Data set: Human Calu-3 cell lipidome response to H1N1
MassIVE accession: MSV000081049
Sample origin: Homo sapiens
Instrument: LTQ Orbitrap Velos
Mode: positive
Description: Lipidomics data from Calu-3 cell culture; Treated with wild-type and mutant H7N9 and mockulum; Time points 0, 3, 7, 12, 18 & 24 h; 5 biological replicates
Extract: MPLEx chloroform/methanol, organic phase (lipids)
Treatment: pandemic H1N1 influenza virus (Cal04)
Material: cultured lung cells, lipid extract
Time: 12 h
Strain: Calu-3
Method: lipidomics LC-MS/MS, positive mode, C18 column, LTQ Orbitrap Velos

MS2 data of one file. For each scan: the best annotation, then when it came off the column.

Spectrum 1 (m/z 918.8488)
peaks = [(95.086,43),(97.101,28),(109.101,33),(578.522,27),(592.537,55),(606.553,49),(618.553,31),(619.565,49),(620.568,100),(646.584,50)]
Level 3: TG 55:2 | C58H108O6 | [M+NH4]+. Observed at 71.69 min.
Assigned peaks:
  95.086: C7H11+
  97.101: C7H13+
  109.101: C8H13+
  619.565: C40H75O4+

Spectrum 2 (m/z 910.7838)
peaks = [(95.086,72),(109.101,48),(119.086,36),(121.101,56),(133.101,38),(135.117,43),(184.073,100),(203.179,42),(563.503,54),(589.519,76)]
[M+NH4]+ of TG 55:6, C58H100O6 (rule-based lipid annotation). Observed at 69.46 min.
Assigned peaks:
  95.086: C7H11+
  109.101: C8H13+
  119.086: C9H11+
  121.101: C9H13+
  133.101: C10H13+
  135.117: C10H15+
  203.179: C15H23+
  563.503: C36H67O4+
  589.519: C38H69O4+

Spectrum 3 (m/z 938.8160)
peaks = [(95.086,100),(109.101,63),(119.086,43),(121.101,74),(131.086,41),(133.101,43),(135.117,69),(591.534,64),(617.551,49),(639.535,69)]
Lipid: TG 57:6 (C60H104O6, [M+NH4]+). Observed at 70.23 min.
Assigned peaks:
  95.086: C7H11+
  109.101: C8H13+
  119.086: C9H11+
  121.101: C9H13+
  131.086: C10H11+
  133.101: C10H13+
  135.117: C10H15+
  591.534: C38H71O4+
  617.551: C40H73O4+
  639.535: C42H71O4+

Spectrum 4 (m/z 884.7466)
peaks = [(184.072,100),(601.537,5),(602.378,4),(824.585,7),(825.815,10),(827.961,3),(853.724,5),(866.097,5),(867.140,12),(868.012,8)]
Level 3: PC O-44:2 | C52H102NO7P | [M+H]+. Observed at 89.08 min.

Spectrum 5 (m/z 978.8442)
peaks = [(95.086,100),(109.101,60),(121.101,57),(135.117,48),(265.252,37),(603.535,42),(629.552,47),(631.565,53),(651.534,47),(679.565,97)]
triacylglycerol; TG 60:7; C63H108O6; [M+NH4]+. Observed at 70.60 min.
Assigned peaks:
  95.086: C7H11+
  109.101: C8H13+
  121.101: C9H13+
  135.117: C10H15+
  265.252: C18H33O+
  603.535: C39H71O4+
  629.552: C41H73O4+
  631.565: C41H75O4+
  651.534: C43H71O4+
  679.565: C45H75O4+

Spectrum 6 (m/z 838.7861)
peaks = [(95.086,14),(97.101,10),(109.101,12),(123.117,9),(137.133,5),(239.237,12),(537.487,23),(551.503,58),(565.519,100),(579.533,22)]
[M+NH4]+ of TG 49:0, C52H100O6 (rule-based lipid annotation). Observed at 70.91 min.
Assigned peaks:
  95.086: C7H11+
  97.101: C7H13+
  109.101: C8H13+
  123.117: C9H15+
  137.133: C10H17+
  239.237: C16H31O+
  537.487: C34H65O4+
  551.503: C35H67O4+
  565.519: C36H69O4+
  579.533: C37H71O4+

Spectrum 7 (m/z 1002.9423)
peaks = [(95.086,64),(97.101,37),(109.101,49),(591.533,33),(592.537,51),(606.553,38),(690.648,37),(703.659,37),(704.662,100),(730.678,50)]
Lipid: TG 61:2 (C64H120O6, [M+NH4]+). Observed at 73.42 min.
Assigned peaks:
  95.086: C7H11+
  97.101: C7H13+
  109.101: C8H13+
  591.533: C38H71O4+
  703.659: C46H87O4+

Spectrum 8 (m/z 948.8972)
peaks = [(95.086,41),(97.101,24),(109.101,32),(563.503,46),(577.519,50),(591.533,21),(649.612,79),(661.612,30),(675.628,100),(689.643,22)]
[M+NH4]+ of TG 57:1, C60H114O6 (rule-based lipid annotation). Sum composition; the individual chains are not resolved. Observed at 72.97 min.
Assigned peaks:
  95.086: C7H11+
  97.101: C7H13+
  109.101: C8H13+
  563.503: C36H67O4+
  577.519: C37H69O4+
  591.533: C38H71O4+
  649.612: C42H81O4+
  661.612: C43H81O4+
  675.628: C44H83O4+
  689.643: C45H85O4+

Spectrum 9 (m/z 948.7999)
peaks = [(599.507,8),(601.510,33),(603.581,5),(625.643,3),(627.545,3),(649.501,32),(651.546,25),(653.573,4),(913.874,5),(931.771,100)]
Composition C61H106NO6+; not identified further. Class: Glycerolipids. (p = 1.00). Observed at 69.21 min.
Assigned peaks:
  601.510: C38H67NO4+•
  651.546: C39H73NO6+•
  653.573: C40H77O6+
  931.771: C61H103O6+ (loss of NH3)

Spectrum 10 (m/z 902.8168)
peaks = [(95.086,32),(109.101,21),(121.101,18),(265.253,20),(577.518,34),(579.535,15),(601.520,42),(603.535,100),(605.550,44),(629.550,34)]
triacylglycerol; TG 54:3; C57H104O6; [M+NH4]+. Sum composition; the individual chains are not resolved. Observed at 71.01 min.
Assigned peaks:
  95.086: C7H11+
  109.101: C8H13+
  121.101: C9H13+
  265.253: C18H33O+
  577.518: C37H69O4+
  579.535: C37H71O4+
  601.520: C39H69O4+
  603.535: C39H71O4+
  605.550: C39H73O4+
  629.550: C41H73O4+

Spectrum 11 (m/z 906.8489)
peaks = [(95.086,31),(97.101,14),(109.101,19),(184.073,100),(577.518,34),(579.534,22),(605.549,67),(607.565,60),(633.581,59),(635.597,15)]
Lipid: TG 54:1 (C57H108O6, [M+NH4]+). Observed at 72.34 min.
Assigned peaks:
  95.086: C7H11+
  97.101: C7H13+
  109.101: C8H13+
  577.518: C37H69O4+
  579.534: C37H71O4+
  605.549: C39H73O4+
  607.565: C39H75O4+
  633.581: C41H77O4+
  635.597: C41H79O4+

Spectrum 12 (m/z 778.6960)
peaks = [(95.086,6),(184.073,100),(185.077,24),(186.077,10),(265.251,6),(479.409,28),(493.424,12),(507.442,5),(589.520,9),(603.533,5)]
Level 3: TG 45:2 | C48H88O6 | [M+NH4]+. Observed at 67.43 min.
Assigned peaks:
  95.086: C7H11+
  265.251: C18H33O+
  479.409: C30H55O4+
  493.424: C31H57O4+
  507.442: C32H59O4+
  589.520: C38H69O4+
  603.533: C39H71O4+

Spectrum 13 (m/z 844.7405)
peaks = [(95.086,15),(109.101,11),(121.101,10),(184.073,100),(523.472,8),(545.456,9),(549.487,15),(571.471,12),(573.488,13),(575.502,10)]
C53H94O6, seen as [M+NH4]+: TG 50:4. Sum composition; the individual chains are not resolved. Compound class: triacylglycerol. Observed at 68.73 min.
Assigned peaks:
  95.086: C7H11+
  109.101: C8H13+
  121.101: C9H13+
  184.073: C9H12O4+•
  545.456: C35H61O4+
  549.487: C35H65O4+
  571.471: C37H63O4+
  573.488: C37H65O4+
  575.502: C37H67O4+

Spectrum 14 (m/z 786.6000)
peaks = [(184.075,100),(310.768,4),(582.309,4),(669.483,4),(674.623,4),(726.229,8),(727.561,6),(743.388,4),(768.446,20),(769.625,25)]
Lipid: PC 36:2 (C44H84NO8P, [M+H]+). Observed at 88.14 min.
Assigned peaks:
  727.561: C42H80O7P+ (loss of C2H5NO)

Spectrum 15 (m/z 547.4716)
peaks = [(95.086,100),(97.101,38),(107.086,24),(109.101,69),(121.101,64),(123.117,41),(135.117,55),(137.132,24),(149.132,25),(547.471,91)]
C35H63O4+; most likely C35H64O5 as [M+H-H2O]+. No structure assigned. Class: Glycerolipids. (p = 0.92). Observed at 69.11 min.
Assigned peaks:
  95.086: C7H11+
  97.101: C7H13+
  107.086: C8H11+
  109.101: C8H13+
  121.101: C9H13+
  123.117: C9H15+
  135.117: C10H15+
  137.132: C10H17+
  149.132: C11H17+
  547.471: C35H63O4+ precursor

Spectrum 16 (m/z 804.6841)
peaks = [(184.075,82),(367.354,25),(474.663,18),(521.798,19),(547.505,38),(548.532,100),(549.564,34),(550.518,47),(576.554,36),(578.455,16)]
Level 3: PC O-38:0 | C46H94NO7P | [M+H]+. Observed at 69.39 min.
Assigned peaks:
  550.518: C35H68NO3+
  578.455: C31H65NO6P+

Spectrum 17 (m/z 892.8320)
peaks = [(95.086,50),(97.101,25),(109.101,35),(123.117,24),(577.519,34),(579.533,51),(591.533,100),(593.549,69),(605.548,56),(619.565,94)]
[M+NH4]+ of TG 53:1, C56H106O6 (rule-based lipid annotation). Observed at 71.86 min.
Assigned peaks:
  95.086: C7H11+
  97.101: C7H13+
  109.101: C8H13+
  123.117: C9H15+
  577.519: C37H69O4+
  579.533: C37H71O4+
  591.533: C38H71O4+
  593.549: C38H73O4+
  605.548: C39H73O4+
  619.565: C40H75O4+
